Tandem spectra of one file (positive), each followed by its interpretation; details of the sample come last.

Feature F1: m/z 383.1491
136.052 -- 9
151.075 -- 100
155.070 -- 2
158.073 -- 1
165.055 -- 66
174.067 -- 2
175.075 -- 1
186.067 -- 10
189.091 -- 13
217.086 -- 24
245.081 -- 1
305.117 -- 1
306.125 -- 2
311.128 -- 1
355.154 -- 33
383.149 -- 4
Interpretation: The ion is C22H23O6+. RT 4.4 min.
Annotated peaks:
151.075: C9H11O2+
165.055: C9H9O3+
186.067: C12H10O2+•
189.091: C12H13O2+ (C10H10O4 lost)
217.086: C13H13O3+ (C9H10O3 lost)
355.154: C21H23O5+ (CO lost)
383.149: precursor

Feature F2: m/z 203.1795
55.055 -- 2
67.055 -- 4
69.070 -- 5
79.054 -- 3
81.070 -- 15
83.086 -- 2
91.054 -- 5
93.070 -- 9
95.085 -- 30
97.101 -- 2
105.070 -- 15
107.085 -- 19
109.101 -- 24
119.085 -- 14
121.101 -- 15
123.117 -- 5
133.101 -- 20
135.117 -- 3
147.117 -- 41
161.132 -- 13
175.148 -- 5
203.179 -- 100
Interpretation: The ion is C15H23+. RT 6.2 min.
Annotated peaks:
55.055: C4H7+ (C11H16 lost)
67.055: C5H7+ (C10H16 lost)
69.070: C5H9+ (C10H14 lost)
79.054: C6H7+ (C9H16 lost)
81.070: C6H9+ (C9H14 lost)
83.086: C6H11+ (C9H12 lost)
91.054: C7H7+ (C8H16 lost)
93.070: C7H9+ (C8H14 lost)
95.085: C7H11+ (C8H12 lost)
97.101: C7H13+ (C8H10 lost)
105.070: C8H9+ (C7H14 lost)
107.085: C8H11+ (C7H12 lost)
109.101: C8H13+ (C7H10 lost)
119.085: C9H11+ (C6H12 lost)
123.117: C9H15+ (C6H8 lost)
147.117: C11H15+ (C4H8 lost)
161.132: C12H17+ (C3H6 lost)
175.148: C13H19+ (C2H4 lost)
203.179: precursor

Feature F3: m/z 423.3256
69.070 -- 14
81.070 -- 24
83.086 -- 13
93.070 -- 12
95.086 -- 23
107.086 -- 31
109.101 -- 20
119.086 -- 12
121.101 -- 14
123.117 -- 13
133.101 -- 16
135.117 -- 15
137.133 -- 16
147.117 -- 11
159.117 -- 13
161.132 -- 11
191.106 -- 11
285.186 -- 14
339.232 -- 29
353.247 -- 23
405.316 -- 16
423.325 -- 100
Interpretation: The ion is C29H43O2+. RT 5.9 min.
Annotated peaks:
69.070: C5H9+
81.070: C6H9+
83.086: C6H11+
93.070: C7H9+
95.086: C7H11+
107.086: C8H11+
109.101: C8H13+
119.086: C9H11+
123.117: C9H15+
137.133: C10H17+
147.117: C11H15+
159.117: C12H15+
161.132: C12H17+
191.106: C12H15O2+
285.186: C19H25O2+ (C10H18 lost)
339.232: C23H31O2+ (C6H12 lost)
353.247: C24H33O2+ (C5H10 lost)
405.316: C29H41O+ (H2O lost)
423.325: precursor

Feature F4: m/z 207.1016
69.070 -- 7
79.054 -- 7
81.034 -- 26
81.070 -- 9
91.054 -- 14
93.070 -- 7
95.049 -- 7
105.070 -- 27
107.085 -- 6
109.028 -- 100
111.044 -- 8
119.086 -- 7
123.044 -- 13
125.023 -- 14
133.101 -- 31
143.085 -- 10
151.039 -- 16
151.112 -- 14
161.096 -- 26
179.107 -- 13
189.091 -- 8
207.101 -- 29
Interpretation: The ion is C12H15O3+. RT 5.0 min.
Annotated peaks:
69.070: C5H9+ (C7H6O3 lost)
79.054: C6H7+ (C6H8O3 lost)
81.034: C5H5O+ (C7H10O2 lost)
81.070: C6H9+ (C6H6O3 lost)
91.054: C7H7+ (C5H8O3 lost)
93.070: C7H9+ (C5H6O3 lost)
95.049: C6H7O+ (C6H8O2 lost)
105.070: C8H9+ (C4H6O3 lost)
107.085: C8H11+ (C4H4O3 lost)
109.028: C6H5O2+ (C6H10O lost)
111.044: C6H7O2+ (C6H8O lost)
119.086: C9H11+ (C3H4O3 lost)
123.044: C7H7O2+ (C5H8O lost)
125.023: C6H5O3+ (C6H10 lost)
143.085: C11H11+ (CH2O2 + H2O lost)
151.039: C8H7O3+ (C4H8 lost)
151.112: C10H15O+ (C2O2 lost)
161.096: C11H13O+ (CH2O2 lost)
179.107: C11H15O2+ (CO lost)
189.091: C12H13O2+ (H2O lost)
207.101: precursor

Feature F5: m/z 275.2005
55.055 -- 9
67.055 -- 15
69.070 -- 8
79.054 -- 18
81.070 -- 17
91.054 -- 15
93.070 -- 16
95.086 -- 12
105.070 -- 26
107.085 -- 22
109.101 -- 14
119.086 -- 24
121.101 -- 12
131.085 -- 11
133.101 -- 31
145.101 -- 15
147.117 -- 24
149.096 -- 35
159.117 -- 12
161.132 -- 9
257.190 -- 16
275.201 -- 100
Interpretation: The ion is C18H27O2+. May be an in-source fragment. RT 6.3 min.
Annotated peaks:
55.055: C4H7+
67.055: C5H7+
69.070: C5H9+
79.054: C6H7+ (C12H20O2 lost)
81.070: C6H9+ (C12H18O2 lost)
91.054: C7H7+ (C11H20O2 lost)
93.070: C7H9+ (C11H18O2 lost)
95.086: C7H11+ (C11H16O2 lost)
105.070: C8H9+ (C10H18O2 lost)
107.085: C8H11+ (C10H16O2 lost)
109.101: C8H13+ (C10H14O2 lost)
119.086: C9H11+ (C9H16O2 lost)
131.085: C10H11+ (C8H16O2 lost)
145.101: C11H13+ (C7H14O2 lost)
147.117: C11H15+ (C7H12O2 lost)
149.096: C10H13O+ (C8H14O lost)
159.117: C12H15+ (C6H12O2 lost)
161.132: C12H17+ (C6H10O2 lost)
257.190: C18H25O+ (H2O lost)
275.201: precursor

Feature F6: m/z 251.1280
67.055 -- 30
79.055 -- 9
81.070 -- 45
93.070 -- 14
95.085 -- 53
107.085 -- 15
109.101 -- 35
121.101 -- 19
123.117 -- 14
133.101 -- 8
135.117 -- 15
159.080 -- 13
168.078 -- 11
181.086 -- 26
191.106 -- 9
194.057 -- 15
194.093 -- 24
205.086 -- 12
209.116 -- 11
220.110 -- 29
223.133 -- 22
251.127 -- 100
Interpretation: The ion is C14H19O4+. RT 6.2 min.
Annotated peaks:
67.055: C5H7+ (C9H12O4 lost)
79.055: C6H7+ (C8H12O4 lost)
81.070: C6H9+ (C8H10O4 lost)
93.070: C7H9+ (C7H10O4 lost)
95.085: C7H11+ (C7H8O4 lost)
107.085: C8H11+ (C6H8O4 lost)
109.101: C8H13+ (C6H6O4 lost)
123.117: C9H15+ (C5H4O4 lost)
159.080: C11H11O+ (C3H8O3 lost)
168.078: C9H12O3+•
181.086: C10H13O3+ (C4H6O lost)
191.106: C12H15O2+ (C2H4O2 lost)
194.057: C10H10O4+•
194.093: C11H14O3+•
205.086: C12H13O3+ (C2H6O lost)
220.110: C13H16O3+•
223.133: C13H19O3+ (CO lost)
251.127: precursor

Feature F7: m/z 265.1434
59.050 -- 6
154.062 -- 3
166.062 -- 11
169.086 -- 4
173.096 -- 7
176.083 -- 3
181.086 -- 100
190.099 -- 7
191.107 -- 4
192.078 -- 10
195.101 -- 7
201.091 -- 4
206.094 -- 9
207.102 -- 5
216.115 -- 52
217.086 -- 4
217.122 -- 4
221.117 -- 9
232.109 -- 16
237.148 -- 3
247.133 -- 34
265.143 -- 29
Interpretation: The ion is C15H21O4+. RT 5.9 min.
Annotated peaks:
59.050: C3H7O+
166.062: C9H10O3+•
169.086: C9H13O3+ (C6H8O lost)
173.096: C12H13O+ (C3H8O3 lost)
181.086: C10H13O3+ (C5H8O lost)
195.101: C11H15O3+ (C4H6O lost)
207.102: C12H15O3+ (C3H6O lost)
216.115: C14H16O2+•
221.117: C13H17O3+ (C2H4O lost)
232.109: C14H16O3+•
247.133: C15H19O3+ (H2O lost)
265.143: precursor

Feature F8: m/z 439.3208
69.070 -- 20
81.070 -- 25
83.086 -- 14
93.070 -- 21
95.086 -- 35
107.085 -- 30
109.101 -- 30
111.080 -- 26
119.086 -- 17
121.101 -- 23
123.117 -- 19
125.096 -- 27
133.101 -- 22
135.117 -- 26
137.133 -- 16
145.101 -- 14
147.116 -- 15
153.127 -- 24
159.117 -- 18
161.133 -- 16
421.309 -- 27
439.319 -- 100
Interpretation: Level 3: related to the [M+H]+ ion of a known compound, CC(=CCCC(C)C1CCC2(C)C3=CCC4C(C)(C)C(=O)CCC4(C)C3CCC12C)C(=O)O, with -CH4 (-16.0313 Da). Likely C29H42O3, observed as [M+H]+. The link is tentative. RT 5.7 min.
Annotated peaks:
69.070: C5H9+
81.070: C6H9+
83.086: C6H11+
93.070: C7H9+
95.086: C7H11+
107.085: C8H11+
109.101: C8H13+
111.080: C7H11O+
119.086: C9H11+
123.117: C9H15+
137.133: C10H17+
145.101: C11H13+
147.116: C11H15+
159.117: C12H15+
161.133: C12H17+
421.309: C29H41O2+ (H2O lost)
439.319: precursor

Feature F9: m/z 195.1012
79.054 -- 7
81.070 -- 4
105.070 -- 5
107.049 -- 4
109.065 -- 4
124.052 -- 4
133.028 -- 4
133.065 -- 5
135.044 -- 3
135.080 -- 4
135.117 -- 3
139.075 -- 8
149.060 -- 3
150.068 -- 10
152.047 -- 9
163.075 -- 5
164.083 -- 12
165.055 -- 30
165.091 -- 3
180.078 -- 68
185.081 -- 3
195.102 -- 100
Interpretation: The ion is C11H15O3+. RT 5.9 min.
Annotated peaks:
79.054: C6H7+ (C5H8O3 lost)
81.070: C6H9+ (C5H6O3 lost)
105.070: C8H9+ (C3H6O3 lost)
107.049: C7H7O+ (C4H8O2 lost)
109.065: C7H9O+ (C4H6O2 lost)
133.028: C8H5O2+ (C3H10O lost)
133.065: C9H9O+ (C2H6O2 lost)
135.044: C8H7O2+ (C3H8O lost)
135.080: C9H11O+ (C2H4O2 lost)
139.075: C8H11O2+ (C3H4O lost)
149.060: C9H9O2+ (C2H6O lost)
150.068: C9H10O2+•
152.047: C8H8O3+•
163.075: C10H11O2+ (CH4O lost)
164.083: C10H12O2+•
165.055: C9H9O3+ (C2H6 lost)
165.091: C10H13O2+ (CH2O lost)
180.078: C10H12O3+•
195.102: precursor

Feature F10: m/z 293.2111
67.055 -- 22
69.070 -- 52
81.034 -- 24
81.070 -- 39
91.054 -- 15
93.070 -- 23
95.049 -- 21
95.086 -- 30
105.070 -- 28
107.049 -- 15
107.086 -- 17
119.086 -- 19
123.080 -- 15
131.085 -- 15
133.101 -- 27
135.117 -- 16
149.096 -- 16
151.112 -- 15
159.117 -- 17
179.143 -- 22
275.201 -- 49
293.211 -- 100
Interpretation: Ion C18H29O3+, likely [M+H]+ of C18H28O3; structure open. RT 5.1 min.
Annotated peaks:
67.055: C5H7+
69.070: C5H9+
81.034: C5H5O+
81.070: C6H9+
91.054: C7H7+
93.070: C7H9+
95.049: C6H7O+ (C12H22O2 lost)
95.086: C7H11+ (C11H18O3 lost)
105.070: C8H9+ (C10H20O3 lost)
107.049: C7H7O+ (C11H22O2 lost)
107.086: C8H11+ (C10H18O3 lost)
119.086: C9H11+ (C9H18O3 lost)
123.080: C8H11O+ (C10H18O2 lost)
131.085: C10H11+ (C8H18O3 lost)
149.096: C10H13O+ (C8H16O2 lost)
151.112: C10H15O+ (C8H14O2 lost)
159.117: C12H15+ (C6H14O3 lost)
179.143: C12H19O+ (C6H10O2 lost)
275.201: C18H27O2+ (H2O lost)
293.211: precursor

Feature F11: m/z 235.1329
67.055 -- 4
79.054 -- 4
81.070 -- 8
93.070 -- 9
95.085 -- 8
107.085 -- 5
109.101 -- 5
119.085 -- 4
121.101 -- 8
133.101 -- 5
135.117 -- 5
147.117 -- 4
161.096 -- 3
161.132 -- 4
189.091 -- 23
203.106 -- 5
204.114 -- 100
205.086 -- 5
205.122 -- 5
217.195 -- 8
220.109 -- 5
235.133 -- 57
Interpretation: The ion is C14H19O3+. RT 5.3 min.
Annotated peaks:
81.070: C6H9+ (C8H10O3 lost)
93.070: C7H9+ (C7H10O3 lost)
95.085: C7H11+ (C7H8O3 lost)
107.085: C8H11+ (C6H8O3 lost)
109.101: C8H13+ (C6H6O3 lost)
161.132: C12H17+ (C2H2O3 lost)
189.091: C12H13O2+ (C2H6O lost)
203.106: C13H15O2+ (CH4O lost)
204.114: C13H16O2+•
205.086: C12H13O3+ (C2H6 lost)
205.122: C13H17O2+ (CH2O lost)
235.133: precursor

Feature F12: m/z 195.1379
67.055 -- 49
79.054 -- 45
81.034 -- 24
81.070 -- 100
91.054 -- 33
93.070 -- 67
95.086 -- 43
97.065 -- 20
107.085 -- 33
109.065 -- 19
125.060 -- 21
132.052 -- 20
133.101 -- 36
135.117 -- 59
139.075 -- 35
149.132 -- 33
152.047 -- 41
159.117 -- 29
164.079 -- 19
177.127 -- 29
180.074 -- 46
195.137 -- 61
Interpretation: The ion is C12H19O2+. RT 5.1 min.
Annotated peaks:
67.055: C5H7+ (C7H12O2 lost)
79.054: C6H7+ (C6H12O2 lost)
81.034: C5H5O+ (C7H14O lost)
81.070: C6H9+ (C6H10O2 lost)
91.054: C7H7+ (C5H12O2 lost)
93.070: C7H9+ (C5H10O2 lost)
95.086: C7H11+ (C5H8O2 lost)
97.065: C6H9O+ (C6H10O lost)
107.085: C8H11+ (C4H8O2 lost)
109.065: C7H9O+ (C5H10O lost)
125.060: C7H9O2+ (C5H10 lost)
139.075: C8H11O2+ (C4H8 lost)
149.132: C11H17+ (CH2O2 lost)
159.117: C12H15+ (2 H2O lost)
177.127: C12H17O+ (H2O lost)
195.137: precursor

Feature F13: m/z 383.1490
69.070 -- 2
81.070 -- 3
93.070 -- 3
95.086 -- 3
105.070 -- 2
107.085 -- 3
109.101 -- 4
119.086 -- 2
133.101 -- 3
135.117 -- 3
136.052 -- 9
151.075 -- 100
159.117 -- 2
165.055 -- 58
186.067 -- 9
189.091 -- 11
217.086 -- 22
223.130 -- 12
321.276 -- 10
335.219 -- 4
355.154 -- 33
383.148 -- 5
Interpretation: The ion is C22H23O6+. RT 5.3 min.
Annotated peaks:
151.075: C9H11O2+
165.055: C9H9O3+
189.091: C12H13O2+ (C10H10O4 lost)
217.086: C13H13O3+ (C9H10O3 lost)
355.154: C21H23O5+ (CO lost)
383.148: precursor

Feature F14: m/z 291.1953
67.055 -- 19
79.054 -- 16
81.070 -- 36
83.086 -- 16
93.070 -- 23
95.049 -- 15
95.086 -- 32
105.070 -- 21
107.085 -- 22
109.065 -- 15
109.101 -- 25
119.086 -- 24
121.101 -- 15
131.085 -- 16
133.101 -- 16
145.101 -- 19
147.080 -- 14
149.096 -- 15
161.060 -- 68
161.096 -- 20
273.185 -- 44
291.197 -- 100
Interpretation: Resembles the [M+H-2H2O]+ spectrum of FA 18:2;O3 (m/z 293.2111); the precursor differs by -H2. Ion formula C18H27O3+. The link is tentative. RT 5.2 min.
Annotated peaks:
67.055: C5H7+
79.054: C6H7+
81.070: C6H9+
83.086: C6H11+
93.070: C7H9+ (C11H18O3 lost)
95.049: C6H7O+ (C12H20O2 lost)
95.086: C7H11+ (C11H16O3 lost)
105.070: C8H9+ (C10H18O3 lost)
107.085: C8H11+ (C10H16O3 lost)
109.065: C7H9O+ (C11H18O2 lost)
109.101: C8H13+ (C10H14O3 lost)
119.086: C9H11+ (C9H16O3 lost)
131.085: C10H11+ (C8H16O3 lost)
145.101: C11H13+ (C7H14O3 lost)
147.080: C10H11O+ (C8H16O2 lost)
149.096: C10H13O+ (C8H14O2 lost)
161.096: C11H13O+ (C7H14O2 lost)
273.185: C18H25O2+ (H2O lost)
291.197: precursor

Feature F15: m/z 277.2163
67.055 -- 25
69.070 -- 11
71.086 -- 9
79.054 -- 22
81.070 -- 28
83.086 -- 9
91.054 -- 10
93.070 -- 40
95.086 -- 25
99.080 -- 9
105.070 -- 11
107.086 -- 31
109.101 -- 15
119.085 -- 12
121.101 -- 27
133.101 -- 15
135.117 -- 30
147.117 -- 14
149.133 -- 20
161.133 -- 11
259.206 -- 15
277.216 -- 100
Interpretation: The ion is C18H29O2+. May be an in-source fragment. RT 6.3 min.
Annotated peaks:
67.055: C5H7+
69.070: C5H9+
71.086: C5H11+
79.054: C6H7+ (C12H22O2 lost)
81.070: C6H9+ (C12H20O2 lost)
83.086: C6H11+ (C12H18O2 lost)
91.054: C7H7+ (C11H22O2 lost)
93.070: C7H9+ (C11H20O2 lost)
95.086: C7H11+ (C11H18O2 lost)
99.080: C6H11O+ (C12H18O lost)
105.070: C8H9+ (C10H20O2 lost)
107.086: C8H11+ (C10H18O2 lost)
109.101: C8H13+ (C10H16O2 lost)
119.085: C9H11+ (C9H18O2 lost)
147.117: C11H15+ (C7H14O2 lost)
149.133: C11H17+ (C7H12O2 lost)
161.133: C12H17+ (C6H12O2 lost)
259.206: C18H27O+ (H2O lost)
277.216: precursor

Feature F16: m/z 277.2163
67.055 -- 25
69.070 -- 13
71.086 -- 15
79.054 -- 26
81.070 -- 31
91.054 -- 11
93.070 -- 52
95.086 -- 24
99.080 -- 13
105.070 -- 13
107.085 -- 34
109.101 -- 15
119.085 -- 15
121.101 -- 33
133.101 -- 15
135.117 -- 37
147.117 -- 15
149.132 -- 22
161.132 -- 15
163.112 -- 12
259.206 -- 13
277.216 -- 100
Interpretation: The ion is C18H29O2+. RT 5.9 min.
Annotated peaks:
67.055: C5H7+
69.070: C5H9+
71.086: C5H11+
79.054: C6H7+ (C12H22O2 lost)
81.070: C6H9+ (C12H20O2 lost)
91.054: C7H7+ (C11H22O2 lost)
93.070: C7H9+ (C11H20O2 lost)
95.086: C7H11+ (C11H18O2 lost)
99.080: C6H11O+ (C12H18O lost)
105.070: C8H9+ (C10H20O2 lost)
107.085: C8H11+ (C10H18O2 lost)
109.101: C8H13+ (C10H16O2 lost)
119.085: C9H11+ (C9H18O2 lost)
147.117: C11H15+ (C7H14O2 lost)
149.132: C11H17+ (C7H12O2 lost)
161.132: C12H17+ (C6H12O2 lost)
163.112: C11H15O+ (C7H14O lost)
259.206: C18H27O+ (H2O lost)
277.216: precursor

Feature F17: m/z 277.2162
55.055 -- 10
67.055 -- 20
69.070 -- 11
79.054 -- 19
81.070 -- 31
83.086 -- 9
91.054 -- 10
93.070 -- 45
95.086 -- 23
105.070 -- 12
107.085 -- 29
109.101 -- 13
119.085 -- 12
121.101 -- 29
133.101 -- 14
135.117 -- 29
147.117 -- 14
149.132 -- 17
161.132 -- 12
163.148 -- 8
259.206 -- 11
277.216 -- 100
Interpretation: The ion is C18H29O2+. RT 5.5 min.
Annotated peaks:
55.055: C4H7+
67.055: C5H7+
69.070: C5H9+
79.054: C6H7+ (C12H22O2 lost)
81.070: C6H9+ (C12H20O2 lost)
83.086: C6H11+ (C12H18O2 lost)
91.054: C7H7+ (C11H22O2 lost)
93.070: C7H9+ (C11H20O2 lost)
95.086: C7H11+ (C11H18O2 lost)
105.070: C8H9+ (C10H20O2 lost)
107.085: C8H11+ (C10H18O2 lost)
109.101: C8H13+ (C10H16O2 lost)
119.085: C9H11+ (C9H18O2 lost)
147.117: C11H15+ (C7H14O2 lost)
149.132: C11H17+ (C7H12O2 lost)
161.132: C12H17+ (C6H12O2 lost)
163.148: C12H19+ (C6H10O2 lost)
259.206: C18H27O+ (H2O lost)
277.216: precursor

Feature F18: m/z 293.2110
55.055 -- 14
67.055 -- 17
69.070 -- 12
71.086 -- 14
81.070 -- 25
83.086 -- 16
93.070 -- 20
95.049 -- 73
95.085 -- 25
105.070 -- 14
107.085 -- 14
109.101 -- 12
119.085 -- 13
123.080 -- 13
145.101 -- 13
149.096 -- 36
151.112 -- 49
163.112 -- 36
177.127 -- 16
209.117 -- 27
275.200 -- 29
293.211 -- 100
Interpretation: The ion is C18H29O3+. RT 5.5 min.
Annotated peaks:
55.055: C4H7+
67.055: C5H7+
69.070: C5H9+
71.086: C5H11+
81.070: C6H9+
83.086: C6H11+
93.070: C7H9+
95.049: C6H7O+ (C12H22O2 lost)
95.085: C7H11+ (C11H18O3 lost)
105.070: C8H9+ (C10H20O3 lost)
107.085: C8H11+ (C10H18O3 lost)
109.101: C8H13+ (C10H16O3 lost)
119.085: C9H11+ (C9H18O3 lost)
123.080: C8H11O+ (C10H18O2 lost)
145.101: C11H13+ (C7H16O3 lost)
149.096: C10H13O+ (C8H16O2 lost)
151.112: C10H15O+ (C8H14O2 lost)
163.112: C11H15O+ (C7H14O2 lost)
177.127: C12H17O+ (C6H12O2 lost)
209.117: C12H17O3+ (C6H12 lost)
275.200: C18H27O2+ (H2O lost)
293.211: precursor

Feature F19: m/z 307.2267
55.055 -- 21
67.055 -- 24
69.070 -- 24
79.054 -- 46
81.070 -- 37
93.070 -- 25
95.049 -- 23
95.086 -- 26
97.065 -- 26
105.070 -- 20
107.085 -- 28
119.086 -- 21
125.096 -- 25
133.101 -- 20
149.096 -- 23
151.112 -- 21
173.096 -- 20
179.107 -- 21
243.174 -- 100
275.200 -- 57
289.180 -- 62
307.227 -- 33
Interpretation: The ion is C19H31O3+. RT 6.3 min.
Annotated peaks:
55.055: C4H7+
67.055: C5H7+
69.070: C5H9+
79.054: C6H7+
81.070: C6H9+
93.070: C7H9+
95.049: C6H7O+
95.086: C7H11+
97.065: C6H9O+
105.070: C8H9+
107.085: C8H11+
119.086: C9H11+ (C10H20O3 lost)
125.096: C8H13O+ (C11H18O2 lost)
149.096: C10H13O+ (C9H18O2 lost)
151.112: C10H15O+ (C9H16O2 lost)
179.107: C11H15O2+ (C8H16O lost)
243.174: C17H23O+ (C2H8O2 lost)
275.200: C18H27O2+ (CH4O lost)
307.227: precursor

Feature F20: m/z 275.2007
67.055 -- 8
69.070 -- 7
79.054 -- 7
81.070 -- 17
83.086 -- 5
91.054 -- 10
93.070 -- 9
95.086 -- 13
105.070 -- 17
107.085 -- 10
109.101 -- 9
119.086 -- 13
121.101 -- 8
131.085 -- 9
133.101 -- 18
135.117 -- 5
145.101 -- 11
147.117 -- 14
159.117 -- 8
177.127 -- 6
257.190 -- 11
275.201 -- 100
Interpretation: The ion is C18H27O2+. RT 5.9 min.
Annotated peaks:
67.055: C5H7+
69.070: C5H9+
79.054: C6H7+ (C12H20O2 lost)
81.070: C6H9+ (C12H18O2 lost)
83.086: C6H11+ (C12H16O2 lost)
91.054: C7H7+ (C11H20O2 lost)
93.070: C7H9+ (C11H18O2 lost)
95.086: C7H11+ (C11H16O2 lost)
105.070: C8H9+ (C10H18O2 lost)
107.085: C8H11+ (C10H16O2 lost)
109.101: C8H13+ (C10H14O2 lost)
119.086: C9H11+ (C9H16O2 lost)
131.085: C10H11+ (C8H16O2 lost)
145.101: C11H13+ (C7H14O2 lost)
147.117: C11H15+ (C7H12O2 lost)
159.117: C12H15+ (C6H12O2 lost)
177.127: C12H17O+ (C6H10O lost)
257.190: C18H25O+ (H2O lost)
275.201: precursor

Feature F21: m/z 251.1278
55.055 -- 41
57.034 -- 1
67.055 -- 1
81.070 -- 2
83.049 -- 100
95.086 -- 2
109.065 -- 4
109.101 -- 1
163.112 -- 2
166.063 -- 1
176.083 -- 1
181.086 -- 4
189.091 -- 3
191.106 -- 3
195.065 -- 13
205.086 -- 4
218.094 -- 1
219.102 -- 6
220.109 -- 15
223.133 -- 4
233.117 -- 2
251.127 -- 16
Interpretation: The ion is C14H19O4+. RT 5.8 min.
Annotated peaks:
55.055: C4H7+ (C10H12O4 lost)
83.049: C5H7O+ (C9H12O3 lost)
109.065: C7H9O+ (C7H10O3 lost)
181.086: C10H13O3+ (C4H6O lost)
195.065: C10H11O4+ (C4H8 lost)
205.086: C12H13O3+ (C2H6O lost)
219.102: C13H15O3+ (CH4O lost)
220.109: C13H16O3+•
251.127: precursor

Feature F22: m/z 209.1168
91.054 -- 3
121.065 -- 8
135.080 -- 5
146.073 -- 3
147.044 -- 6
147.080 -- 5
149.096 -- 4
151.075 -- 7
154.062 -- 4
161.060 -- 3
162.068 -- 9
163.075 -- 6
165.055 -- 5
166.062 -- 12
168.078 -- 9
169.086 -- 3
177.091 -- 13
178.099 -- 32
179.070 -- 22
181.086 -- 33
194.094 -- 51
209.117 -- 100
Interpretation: The ion is C12H17O3+. RT 6.0 min.
Annotated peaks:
91.054: C7H7+ (C5H10O3 lost)
121.065: C8H9O+ (C4H8O2 lost)
135.080: C9H11O+ (C3H6O2 lost)
147.044: C9H7O2+ (C3H10O lost)
147.080: C10H11O+ (C2H6O2 lost)
149.096: C10H13O+ (C2H4O2 lost)
151.075: C9H11O2+ (C3H6O lost)
161.060: C10H9O2+ (C2H8O lost)
162.068: C10H10O2+•
163.075: C10H11O2+ (C2H6O lost)
165.055: C9H9O3+ (C3H8 lost)
166.062: C9H10O3+•
168.078: C9H12O3+•
169.086: C9H13O3+ (C3H4 lost)
177.091: C11H13O2+ (CH4O lost)
178.099: C11H14O2+•
179.070: C10H11O3+ (C2H6 lost)
181.086: C10H13O3+ (C2H4 lost)
194.094: C11H14O3+•
209.117: precursor
Candidates, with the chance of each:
alpha-Asarone, CC=Cc1cc(OC)c(OC)cc1OC as [M+H]+, p=0.06
Isoelemicin, CC=Cc1cc(OC)c(OC)c(OC)c1 as [M+H]+, p=0.06
1-(3,4,5-trimethoxyphenyl)propan-2-ol, COc1cc(CC(C)O)cc(OC)c1OC as [M+H-H2O]+ (in silico), p=0.03
something else, p=0.85

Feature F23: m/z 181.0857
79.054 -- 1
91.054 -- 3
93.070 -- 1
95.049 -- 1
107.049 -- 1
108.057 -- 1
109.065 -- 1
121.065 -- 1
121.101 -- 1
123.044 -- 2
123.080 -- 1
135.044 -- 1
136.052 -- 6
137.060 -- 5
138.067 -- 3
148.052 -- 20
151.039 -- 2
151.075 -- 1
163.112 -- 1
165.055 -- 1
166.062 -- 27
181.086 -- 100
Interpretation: The ion is C10H13O3+. RT 5.9 min.
Annotated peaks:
91.054: C7H7+ (C3H6O3 lost)
95.049: C6H7O+ (C4H6O2 lost)
109.065: C7H9O+ (C3H4O2 lost)
121.065: C8H9O+ (C2H4O2 lost)
123.044: C7H7O2+ (C3H6O lost)
136.052: C8H8O2+•
137.060: C8H9O2+ (C2H4O lost)
138.067: C8H10O2+•
148.052: C9H8O2+•
151.039: C8H7O3+ (C2H6 lost)
165.055: C9H9O3+ (CH4 lost)
166.062: C9H10O3+•
181.086: precursor
Candidates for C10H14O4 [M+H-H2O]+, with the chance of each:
3,4,5-Trimethoxybenzyl alcohol, COc1cc(CO)cc(OC)c1OC, p=0.27
(2,3,4-trimethoxyphenyl)methanol, COc1ccc(CO)c(OC)c1OC, p=0.03
something else, p=0.70

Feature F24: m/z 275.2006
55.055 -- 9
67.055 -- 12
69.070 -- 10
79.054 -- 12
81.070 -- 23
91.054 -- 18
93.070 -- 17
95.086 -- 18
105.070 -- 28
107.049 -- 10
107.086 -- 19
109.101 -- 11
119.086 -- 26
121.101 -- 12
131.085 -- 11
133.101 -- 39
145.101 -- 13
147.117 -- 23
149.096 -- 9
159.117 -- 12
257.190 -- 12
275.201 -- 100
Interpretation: The ion is C18H27O2+. RT 5.5 min.
Annotated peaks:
55.055: C4H7+
67.055: C5H7+
69.070: C5H9+
79.054: C6H7+ (C12H20O2 lost)
81.070: C6H9+ (C12H18O2 lost)
91.054: C7H7+ (C11H20O2 lost)
93.070: C7H9+ (C11H18O2 lost)
95.086: C7H11+ (C11H16O2 lost)
105.070: C8H9+ (C10H18O2 lost)
107.049: C7H7O+ (C11H20O lost)
107.086: C8H11+ (C10H16O2 lost)
109.101: C8H13+ (C10H14O2 lost)
119.086: C9H11+ (C9H16O2 lost)
131.085: C10H11+ (C8H16O2 lost)
145.101: C11H13+ (C7H14O2 lost)
147.117: C11H15+ (C7H12O2 lost)
149.096: C10H13O+ (C8H14O lost)
159.117: C12H15+ (C6H12O2 lost)
257.190: C18H25O+ (H2O lost)
275.201: precursor

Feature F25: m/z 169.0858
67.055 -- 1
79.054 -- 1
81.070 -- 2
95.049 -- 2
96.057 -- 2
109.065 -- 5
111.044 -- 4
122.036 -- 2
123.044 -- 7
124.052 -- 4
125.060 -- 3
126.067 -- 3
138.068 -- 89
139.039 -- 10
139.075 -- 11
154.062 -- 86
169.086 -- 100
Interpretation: The ion is C9H13O3+. RT 5.9 min.
Annotated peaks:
109.065: C7H9O+ (C2H4O2 lost)
111.044: C6H7O2+ (C3H6O lost)
123.044: C7H7O2+ (C2H6O lost)
138.068: C8H10O2+•
139.039: C7H7O3+ (C2H6 lost)
139.075: C8H11O2+ (CH2O lost)
154.062: C8H10O3+•
169.086: precursor

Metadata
Source given for the study: environmental samples
MS platform: Q Exactive
Study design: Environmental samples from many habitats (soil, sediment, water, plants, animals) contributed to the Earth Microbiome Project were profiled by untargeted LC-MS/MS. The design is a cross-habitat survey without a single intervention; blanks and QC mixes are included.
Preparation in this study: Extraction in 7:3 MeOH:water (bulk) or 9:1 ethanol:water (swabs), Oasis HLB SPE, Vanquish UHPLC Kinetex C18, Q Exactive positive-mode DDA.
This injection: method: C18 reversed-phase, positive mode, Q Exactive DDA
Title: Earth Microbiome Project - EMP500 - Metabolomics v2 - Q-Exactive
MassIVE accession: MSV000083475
